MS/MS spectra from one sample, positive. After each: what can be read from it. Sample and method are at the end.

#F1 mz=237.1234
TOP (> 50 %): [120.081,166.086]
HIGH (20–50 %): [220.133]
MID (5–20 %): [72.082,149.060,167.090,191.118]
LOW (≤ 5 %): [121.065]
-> Likely formula C12H16N2O3 ([M+H]+, ion C12H17N2O3+). RT 51 s.
Fragment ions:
  72.082 C4H10N+
  120.081 C8H10N+
  149.060 C9H9O2+ (C3H8N2O lost)
  166.086 C9H12NO2+ (C3H5NO lost)
  191.118 C11H15N2O+ (CH2O2 lost)
Possible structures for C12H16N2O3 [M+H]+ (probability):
  Ala-phe, CC(N)C(=O)NC(Cc1ccccc1)C(=O)O, p=30%
  none of these, p=70%

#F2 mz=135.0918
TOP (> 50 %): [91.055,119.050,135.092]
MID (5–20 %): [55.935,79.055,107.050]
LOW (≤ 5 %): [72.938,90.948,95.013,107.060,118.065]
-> Composition C8H11N2+; not identified further. RT 35 s.
Fragment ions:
  79.055 C6H7+ (C2H4N2 lost)
  91.055 C7H7+ (CH4N2 lost)
  118.065 C8H8N+ (NH3 lost)
  135.092 precursor

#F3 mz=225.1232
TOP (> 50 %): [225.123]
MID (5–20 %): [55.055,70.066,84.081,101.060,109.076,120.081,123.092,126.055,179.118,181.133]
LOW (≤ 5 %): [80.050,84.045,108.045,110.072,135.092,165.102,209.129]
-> Likely formula C11H16N2O3 ([M+H]+, ion C11H17N2O3+). RT 25 s.
Fragment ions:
  55.055 C4H7+
  70.066 C4H8N+
  80.050 C5H6N+
  84.045 C4H6NO+
  84.081 C5H10N+
  101.060 C5H9O2+
  108.045 C6H6NO+
  109.076 C6H9N2+
  120.081 C8H10N+
  123.092 C7H11N2+
  126.055 C6H8NO2+ (C5H9NO lost)
  135.092 C8H11N2+ (C3H6O3 lost)
  165.102 C9H13N2O+ (C2H4O2 lost)
  179.118 C10H15N2O+ (CH2O2 lost)
  181.133 C10H17N2O+ (CO2 lost)
  225.123 precursor

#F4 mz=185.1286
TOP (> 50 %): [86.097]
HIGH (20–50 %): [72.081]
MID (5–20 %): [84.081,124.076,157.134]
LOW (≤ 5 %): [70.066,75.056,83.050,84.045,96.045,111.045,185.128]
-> Composition C9H17N2O2+; not identified further. RT 36 s.
Fragment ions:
  70.066 C4H8N+
  72.081 C4H10N+
  84.045 C4H6NO+
  84.081 C5H10N+
  86.097 C5H12N+ (C4H5NO2 lost)
  111.045 C6H7O2+ (C3H10N2 lost)
  124.076 C7H10NO+ (C2H7NO lost)
  157.134 C8H17N2O+ (CO lost)
  185.128 precursor

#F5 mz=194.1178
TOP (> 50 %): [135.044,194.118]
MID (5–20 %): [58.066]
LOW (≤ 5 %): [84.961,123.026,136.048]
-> Composition C11H16NO2+; not identified further. RT 100 s.
Fragment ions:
  58.066 C3H8N+
  135.044 C8H7O2+ (C3H9N lost)
  194.118 precursor
Possible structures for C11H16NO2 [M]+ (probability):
  (4-carboxyphenyl)methyl-trimethylazanium, C[N+](C)(C)Cc1ccc(C(=O)O)cc1, p=32%
  (3-carboxyphenyl)methyl-trimethylazanium, C[N+](C)(C)Cc1cccc(C(=O)O)c1, p=5%
  none of these, p=63%

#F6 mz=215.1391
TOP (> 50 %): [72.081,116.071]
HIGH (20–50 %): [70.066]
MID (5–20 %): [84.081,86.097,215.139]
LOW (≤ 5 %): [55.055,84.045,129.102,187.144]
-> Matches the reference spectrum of Valylproline. Formula C10H18N2O3, ion [M+H]+, structure CC(C)C(N)C(=O)N1CCCC1C(=O)O. RT 26 s.
Fragment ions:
  55.055 C4H7+
  70.066 C4H8N+ pyrrolinium (proline/pyrrolidine immonium)
  72.081 C4H10N+ valine immonium
  84.045 C4H6NO+
  84.081 C5H10N+
  86.097 C5H12N+
  116.071 C5H10NO2+ (C5H9NO lost)
  129.102 C6H13N2O+ (C4H6O2 lost)
  215.139 precursor

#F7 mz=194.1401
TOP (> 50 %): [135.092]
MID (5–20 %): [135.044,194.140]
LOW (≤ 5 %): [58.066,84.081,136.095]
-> Likely formula C9H15N5 ([M+H]+, ion C9H16N5+). RT 32 s.
Fragment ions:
  58.066 C3H8N+
  135.092 C8H11N2+ (CH5N3 lost)
  194.140 precursor

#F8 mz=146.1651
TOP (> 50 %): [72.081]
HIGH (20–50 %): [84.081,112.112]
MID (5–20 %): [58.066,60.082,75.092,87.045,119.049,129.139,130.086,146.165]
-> [M+H]+ of spermidine (C7H19N3); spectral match. C(N)CCNCCCCN. RT 21 s.
Fragment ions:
  58.066 C3H8N+ (C4H12N2 lost)
  72.081 C4H10N+ (C3H10N2 lost)
  75.092 C3H11N2+ (C4H9N lost)
  129.139 C7H17N2+ (NH3 lost)
  146.165 precursor

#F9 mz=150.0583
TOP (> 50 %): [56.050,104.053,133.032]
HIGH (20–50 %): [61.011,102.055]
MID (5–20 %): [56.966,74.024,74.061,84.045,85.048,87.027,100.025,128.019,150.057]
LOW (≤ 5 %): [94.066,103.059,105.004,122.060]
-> Methionine, C5H11NO2S, [M+H]+, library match (level 2). SMILES CSCCC(N)C(=O)O. RT 21 s.
Fragment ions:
  56.050 C3H6N+ (C2H6O2S lost)
  61.011 C2H5S+ (C3H7NO2 lost)
  74.024 C2H4NO2+ (C3H8S lost)
  74.061 C3H8NO+ (C2H4OS lost)
  84.045 C4H6NO+ (CH6OS lost)
  87.027 C4H7S+ (CH5NO2 lost)
  102.055 C4H8NO2+ (CH4S lost)
  104.053 C4H10NS+ (CH2O2 lost)
  133.032 C5H9O2S+ (NH3 lost)
  150.057 precursor

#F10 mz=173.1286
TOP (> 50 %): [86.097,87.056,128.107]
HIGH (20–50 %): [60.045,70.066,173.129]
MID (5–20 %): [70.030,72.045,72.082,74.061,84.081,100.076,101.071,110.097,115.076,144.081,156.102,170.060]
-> Composition C8H17N2O2+; not identified further. May be an in-source fragment. RT 33 s.
Fragment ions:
  60.045 C2H6NO+
  70.030 C3H4NO+
  70.066 C4H8N+
  72.045 C3H6NO+
  72.082 C4H10N+
  74.061 C3H8NO+ (C5H9NO lost)
  84.081 C5H10N+ (C3H7NO2 lost)
  86.097 C5H12N+ (C3H5NO2 lost)
  87.056 C3H7N2O+ (C5H10O lost)
  100.076 C5H10NO+ (C3H7NO lost)
  101.071 C4H9N2O+ (C4H8O lost)
  110.097 C7H12N+ (CH5NO2 lost)
  115.076 C6H11O2+ (C2H6N2 lost)
  128.107 C7H14NO+ (CH3NO lost)
  156.102 C8H14NO2+ (NH3 lost)
  173.129 precursor

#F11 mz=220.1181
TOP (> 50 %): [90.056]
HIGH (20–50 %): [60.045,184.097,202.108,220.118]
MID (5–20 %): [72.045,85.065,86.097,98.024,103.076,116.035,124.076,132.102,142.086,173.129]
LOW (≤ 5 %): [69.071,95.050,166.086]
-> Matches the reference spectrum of pantothenic acid. Formula C9H17NO5, ion [M+H]+, structure CC(C)(CO)C(O)C(=O)NCCC(=O)O. RT 32 s.
Fragment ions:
  69.071 C5H9+
  72.045 C3H6NO+
  85.065 C5H9O+
  86.097 C5H12N+
  90.056 C3H8NO2+
  95.050 C6H7O+
  98.024 C4H4NO2+
  103.076 C5H11O2+
  116.035 C4H6NO3+
  124.076 C7H10NO+ (C2H8O4 lost)
  142.086 C7H12NO2+ (C2H6O3 lost)
  166.086 C9H12NO2+ (3 H2O lost)
  184.097 C9H14NO3+ (2 H2O lost)
  202.108 C9H16NO4+ (H2O lost)
  220.118 precursor

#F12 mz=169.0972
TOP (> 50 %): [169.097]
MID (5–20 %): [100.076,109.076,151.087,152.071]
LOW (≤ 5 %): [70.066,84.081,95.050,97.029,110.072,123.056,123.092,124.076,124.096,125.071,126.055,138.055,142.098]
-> Composition C8H13N2O2+; not identified further. RT 25 s.
Fragment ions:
  70.066 C4H8N+ (C4H5NO2 lost)
  84.081 C5H10N+ (C3H3NO2 lost)
  95.050 C6H7O+ (C2H6N2O lost)
  97.029 C5H5O2+ (C3H8N2 lost)
  100.076 C5H10NO+ (C3H3NO lost)
  109.076 C6H9N2+ (C2H4O2 lost)
  123.056 C6H7N2O+ (C2H6O lost)
  123.092 C7H11N2+ (CH2O2 lost)
  124.076 C7H10NO+ (CH3NO lost)
  125.071 C6H9N2O+ (C2H4O lost)
  126.055 C6H8NO2+ (C2H5N lost)
  138.055 C7H8NO2+ (CH5N lost)
  151.087 C8H11N2O+ (H2O lost)
  152.071 C8H10NO2+ (NH3 lost)
  169.097 precursor

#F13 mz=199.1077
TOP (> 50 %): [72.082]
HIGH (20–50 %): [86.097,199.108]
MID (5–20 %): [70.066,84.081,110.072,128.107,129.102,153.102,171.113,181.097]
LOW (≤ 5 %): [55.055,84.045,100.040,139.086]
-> Composition C9H15N2O3+; not identified further. RT 27 s.
Fragment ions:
  55.055 C4H7+
  70.066 C4H8N+
  72.082 C4H10N+
  84.045 C4H6NO+
  84.081 C5H10N+
  86.097 C5H12N+
  128.107 C7H14NO+ (C2HNO2 lost)
  129.102 C6H13N2O+ (C3H2O2 lost)
  153.102 C8H13N2O+ (CH2O2 lost)
  171.113 C8H15N2O2+ (CO lost)
  181.097 C9H13N2O2+ (H2O lost)
  199.108 precursor

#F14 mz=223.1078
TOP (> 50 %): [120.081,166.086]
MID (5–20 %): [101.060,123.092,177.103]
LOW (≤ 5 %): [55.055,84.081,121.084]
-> [M+H]+ of C11H14N2O3: Glycyl-phenylalanine, NCC(=O)NC(Cc1ccccc1)C(=O)O, or an isomer much like it. Likely class: Carboxylic acids and derivatives. RT 46 s.
Fragment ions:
  101.060 C5H9O2+
  120.081 C8H10N+
  123.092 C7H11N2+
  166.086 C9H12NO2+ (C2H3NO lost)
  177.103 C10H13N2O+ (CH2O2 lost)
Possible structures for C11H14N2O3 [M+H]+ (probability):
  Glycyl-phenylalanine, NCC(=O)NC(Cc1ccccc1)C(=O)O, p=92%
  none of these, p=8%

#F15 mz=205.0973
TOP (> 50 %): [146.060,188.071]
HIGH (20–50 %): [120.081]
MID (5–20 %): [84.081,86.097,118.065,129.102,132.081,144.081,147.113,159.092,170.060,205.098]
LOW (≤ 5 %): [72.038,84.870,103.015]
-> Tentative: Tryptophan (C11H12N2O2, [M+H]+), C(c1c[nH]c2ccccc12)C(N)C(=O)O, or a close isomer. Could also be O=C(O)CNCc1c[nH]c2ccccc12. RT 48 s.
Fragment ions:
  118.065 C8H8N+ (C3H5NO2 lost)
  132.081 C9H10N+ (C2H3NO2 lost)
  144.081 C10H10N+ (CH3NO2 lost)
  146.060 C9H8NO+ (C2H5NO lost)
  159.092 C10H11N2+ (CH2O2 lost)
  170.060 C11H8NO+ (H2O + NH3 lost)
  188.071 C11H10NO2+ (NH3 lost)
  205.098 precursor

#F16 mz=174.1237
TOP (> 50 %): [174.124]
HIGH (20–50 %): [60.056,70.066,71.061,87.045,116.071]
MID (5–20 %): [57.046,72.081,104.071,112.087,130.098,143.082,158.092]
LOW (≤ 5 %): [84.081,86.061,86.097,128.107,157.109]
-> Likely formula C7H15N3O2 ([M+H]+, ion C7H16N3O2+). RT 24 s.
Fragment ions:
  57.046 C2H5N2+
  70.066 C4H8N+
  71.061 C3H7N2+
  72.081 C4H10N+
  84.081 C5H10N+ (C2H6N2O2 lost)
  86.061 C4H8NO+ (C3H8N2O lost)
  86.097 C5H12N+ (C2H4N2O2 lost)
  87.045 C4H7O2+ (C3H9N3 lost)
  104.071 C4H10NO2+ (C3H6N2 lost)
  112.087 C5H10N3+ (C2H6O2 lost)
  116.071 C5H10NO2+ (C2H6N2 lost)
  130.098 C5H12N3O+ (C2H4O lost)
  143.082 C6H11N2O2+ (CH5N lost)
  158.092 C6H12N3O2+ (CH4 lost)
  174.124 precursor
Possible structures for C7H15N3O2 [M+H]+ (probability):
  CN=C(NC)NCCCC(=O)O (in silico), p=21%
  none of these, p=79%

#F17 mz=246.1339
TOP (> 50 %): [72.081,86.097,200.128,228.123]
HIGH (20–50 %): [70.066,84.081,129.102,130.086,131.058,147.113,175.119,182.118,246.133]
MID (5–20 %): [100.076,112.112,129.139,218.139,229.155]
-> Composition C11H20NO5+; not identified further. Likely class: Carboxylic acids and derivatives. RT 24 s.
Fragment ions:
  70.066 C4H8N+
  72.081 C4H10N+
  84.081 C5H10N+
  86.097 C5H12N+
  100.076 C5H10NO+
  112.112 C7H14N+
  130.086 C6H12NO2+
  182.118 C10H16NO2+ (CH2O2 + H2O lost)
  200.128 C10H18NO3+ (CH2O2 lost)
  218.139 C10H20NO4+ (CO lost)
  228.123 C11H18NO4+ (H2O lost)
  246.133 precursor

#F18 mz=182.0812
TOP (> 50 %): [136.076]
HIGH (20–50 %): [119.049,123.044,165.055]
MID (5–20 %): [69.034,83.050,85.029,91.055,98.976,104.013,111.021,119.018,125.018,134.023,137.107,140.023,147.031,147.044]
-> [M+H]+ of C9H11NO3. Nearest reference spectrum Tyrosine, NC(Cc1ccc(O)cc1)C(=O)O; the fit is partial, so an isomer is as likely. RT 19 s.
Fragment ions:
  91.055 C7H7+ (C2H5NO3 lost)
  119.049 C8H7O+ (CH5NO2 lost)
  123.044 C7H7O2+ (C2H5NO lost)
  136.076 C8H10NO+ (CH2O2 lost)
  147.044 C9H7O2+ (H2O + NH3 lost)
  165.055 C9H9O3+ (NH3 lost)

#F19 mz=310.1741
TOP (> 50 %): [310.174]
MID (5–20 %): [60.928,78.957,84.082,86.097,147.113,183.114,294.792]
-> Unassigned. RT 68 s.

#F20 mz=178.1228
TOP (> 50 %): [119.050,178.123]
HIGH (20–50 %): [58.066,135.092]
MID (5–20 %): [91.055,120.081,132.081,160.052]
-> Composition C11H16NO+; not identified further. RT 56 s.
Fragment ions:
  58.066 C3H8N+
  91.055 C7H7+ (C4H9NO lost)
  119.050 C8H7O+ (C3H9N lost)
  120.081 C8H10N+ (C3H6O lost)
  132.081 C9H10N+ (C2H6O lost)
  178.123 precursor
Possible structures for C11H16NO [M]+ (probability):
  (2-formylphenyl)methyl-trimethylazanium, C[N+](C)(C)Cc1ccccc1C=O, p=38%
  trimethyl(phenacyl)azanium, C[N+](C)(C)CC(=O)c1ccccc1, p=17%
  (3-formylphenyl)methyl-trimethylazanium, C[N+](C)(C)Cc1cccc(C=O)c1, p=5%
  (4-formylphenyl)methyl-trimethylazanium, C[N+](C)(C)Cc1ccc(C=O)cc1, p=5%
  trimethyl-(4-methylbenzoyl)azanium, Cc1ccc(C(=O)[N+](C)(C)C)cc1, p=4%
  none of these, p=31%

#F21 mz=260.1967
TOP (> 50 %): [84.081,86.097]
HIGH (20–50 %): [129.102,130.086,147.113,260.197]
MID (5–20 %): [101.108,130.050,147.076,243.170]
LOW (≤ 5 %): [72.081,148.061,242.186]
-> [M+H]+ of C12H25N3O3: H-Lys-Leu-OH, CC(C)CC(NC(=O)C(N)CCCCN)C(=O)O, or an isomer much like it. RT 22 s.
Fragment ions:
  84.081 C5H10N+
  86.097 C5H12N+
  101.108 C5H13N2+
  129.102 C6H13N2O+
  130.050 C5H8NO3+
  130.086 C6H12NO2+
  147.076 C5H11N2O3+
  147.113 C6H15N2O2+
  243.170 C12H23N2O3+ (NH3 lost)
  260.197 precursor
Possible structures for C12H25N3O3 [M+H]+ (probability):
  H-Lys-Leu-OH, CC(C)CC(NC(=O)C(N)CCCCN)C(=O)O, p=41%
  Lysyl-Isoleucine, CCC(C)C(NC(=O)C(N)CCCCN)C(=O)O, p=4%
  none of these, p=55%

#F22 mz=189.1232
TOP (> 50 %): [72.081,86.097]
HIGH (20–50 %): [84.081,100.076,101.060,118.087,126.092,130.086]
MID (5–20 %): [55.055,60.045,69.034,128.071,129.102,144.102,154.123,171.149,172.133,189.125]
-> Composition C8H17N2O3+; not identified further. May be an in-source fragment. RT 24 s.
Fragment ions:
  55.055 C4H7+
  60.045 C2H6NO+
  69.034 C4H5O+
  72.081 C4H10N+
  84.081 C5H10N+
  86.097 C5H12N+
  100.076 C5H10NO+ (C3H7NO2 lost)
  101.060 C5H9O2+ (C3H8N2O lost)
  118.087 C5H12NO2+ (C3H5NO lost)
  126.092 C7H12NO+ (CH5NO2 lost)
  128.071 C6H10NO2+ (C2H7NO lost)
  129.102 C6H13N2O+ (C2H4O2 lost)
  130.086 C6H12NO2+ (C2H5NO lost)
  144.102 C7H14NO2+ (CH3NO lost)
  189.125 precursor

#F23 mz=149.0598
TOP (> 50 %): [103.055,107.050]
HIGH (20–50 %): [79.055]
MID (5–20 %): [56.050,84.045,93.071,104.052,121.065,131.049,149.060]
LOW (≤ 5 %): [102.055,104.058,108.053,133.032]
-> Likely formula C9H8O2 ([M+H]+, ion C9H9O2+). RT 30 s.
Fragment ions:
  79.055 C6H7+ (C3H2O2 lost)
  93.071 C7H9+ (C2O2 lost)
  103.055 C8H7+ (CH2O2 lost)
  107.050 C7H7O+ (C2H2O lost)
  121.065 C8H9O+ (CO lost)
  131.049 C9H7O+ (H2O lost)
  149.060 precursor

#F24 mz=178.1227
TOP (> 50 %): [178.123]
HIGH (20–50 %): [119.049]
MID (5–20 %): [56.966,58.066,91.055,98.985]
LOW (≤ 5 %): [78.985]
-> Composition C11H16NO+; not identified further. RT 109 s.
Fragment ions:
  58.066 C3H8N+
  91.055 C7H7+ (C4H9NO lost)
  119.049 C8H7O+ (C3H9N lost)
  178.123 precursor
Possible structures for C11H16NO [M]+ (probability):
  (3-formylphenyl)methyl-trimethylazanium, C[N+](C)(C)Cc1cccc(C=O)c1, p=34%
  (2-formylphenyl)methyl-trimethylazanium, C[N+](C)(C)Cc1ccccc1C=O, p=27%
  trimethyl(phenacyl)azanium, C[N+](C)(C)CC(=O)c1ccccc1, p=16%
  (4-formylphenyl)methyl-trimethylazanium, C[N+](C)(C)Cc1ccc(C=O)cc1, p=4%
  none of these, p=19%

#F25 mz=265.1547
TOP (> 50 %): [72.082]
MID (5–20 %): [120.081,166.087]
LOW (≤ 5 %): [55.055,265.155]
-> Valylphenylalanine, C14H20N2O3, [M+H]+, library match (level 2). SMILES CC(C)C(N)C(=O)NC(Cc1ccccc1)C(=O)O. RT 111 s.
Fragment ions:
  55.055 C4H7+
  72.082 C4H10N+ valine immonium
  120.081 C8H10N+ phenylalanine immonium
  166.087 C9H12NO2+ (C5H9NO lost)
  265.155 precursor

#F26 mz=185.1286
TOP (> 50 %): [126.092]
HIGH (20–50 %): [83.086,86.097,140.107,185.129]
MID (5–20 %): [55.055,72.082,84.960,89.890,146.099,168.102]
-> Composition C9H17N2O2+; not identified further. RT 95 s.
Fragment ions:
  55.055 C4H7+
  72.082 C4H10N+
  83.086 C6H11+
  86.097 C5H12N+ (C4H5NO2 lost)
  126.092 C7H12NO+ (C2H5NO lost)
  140.107 C8H14NO+ (CH3NO lost)
  168.102 C9H14NO2+ (NH3 lost)
  185.129 precursor

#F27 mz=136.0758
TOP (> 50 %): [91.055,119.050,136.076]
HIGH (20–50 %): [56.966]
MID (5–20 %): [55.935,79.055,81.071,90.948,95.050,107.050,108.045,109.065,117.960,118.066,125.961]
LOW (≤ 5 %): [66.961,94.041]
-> Composition C8H10NO+; not identified further. RT 39 s.
Fragment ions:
  79.055 C6H7+ (C2H3NO lost)
  81.071 C6H9+ (C2HNO lost)
  91.055 C7H7+ (CH3NO lost)
  95.050 C6H7O+ (C2H3N lost)
  107.050 C7H7O+ (CH3N lost)
  108.045 C6H6NO+ (C2H4 lost)
  109.065 C7H9O+ (HCN lost)
  118.066 C8H8N+ (H2O lost)
  119.050 C8H7O+ (NH3 lost)
  136.076 precursor

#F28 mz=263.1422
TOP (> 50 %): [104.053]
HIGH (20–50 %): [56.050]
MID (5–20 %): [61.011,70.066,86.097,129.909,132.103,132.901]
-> Likely formula C11H22N2O3S ([M+H]+, ion C11H23N2O3S+). Likely class: Carboxylic acids and derivatives. RT 97 s.
Fragment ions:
  56.050 C3H6N+
  61.011 C2H5S+
  70.066 C4H8N+
  86.097 C5H12N+
  104.053 C4H10NS+
  132.103 C6H14NO2+
Possible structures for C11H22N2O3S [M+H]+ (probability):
  methionylisoleucine, CCC(C)C(NC(=O)C(N)CCSC)C(=O)O, p=30%
  Met-Leu, CSCCC(N)C(=O)NC(CC(C)C)C(=O)O, p=17%
  none of these, p=53%

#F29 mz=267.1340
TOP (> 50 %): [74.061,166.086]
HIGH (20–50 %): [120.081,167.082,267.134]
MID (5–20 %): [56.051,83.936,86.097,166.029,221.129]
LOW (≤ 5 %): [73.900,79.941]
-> C13H18N2O4, [M+H]+: H-Thr-Phe-OH or an isomer (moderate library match). c1ccccc1CC(NC(=O)C(N)C(C)O)C(=O)O. RT 57 s.
Fragment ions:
  56.051 C3H6N+
  74.061 C3H8NO+
  86.097 C5H12N+
  120.081 C8H10N+
  166.086 C9H12NO2+
  221.129 C12H17N2O2+ (CH2O2 lost)
  267.134 precursor

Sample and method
Species: Rattus norvegicus
Mass spectrometer: Q Exactive
Sample: time: time point 4; treatment: prebiotic diet (GOS and polydextrose); method: C18 reverse phase, positive mode, Q Exactive; latitude and longitude as deposited: 42.06 N, 87.67 W; extract: methanol-water methanol-water (1:1); material: feces; strain: Sprague Dawley; sleep: sleep deprivation
Project: ONR Primary - Stool and Plasma
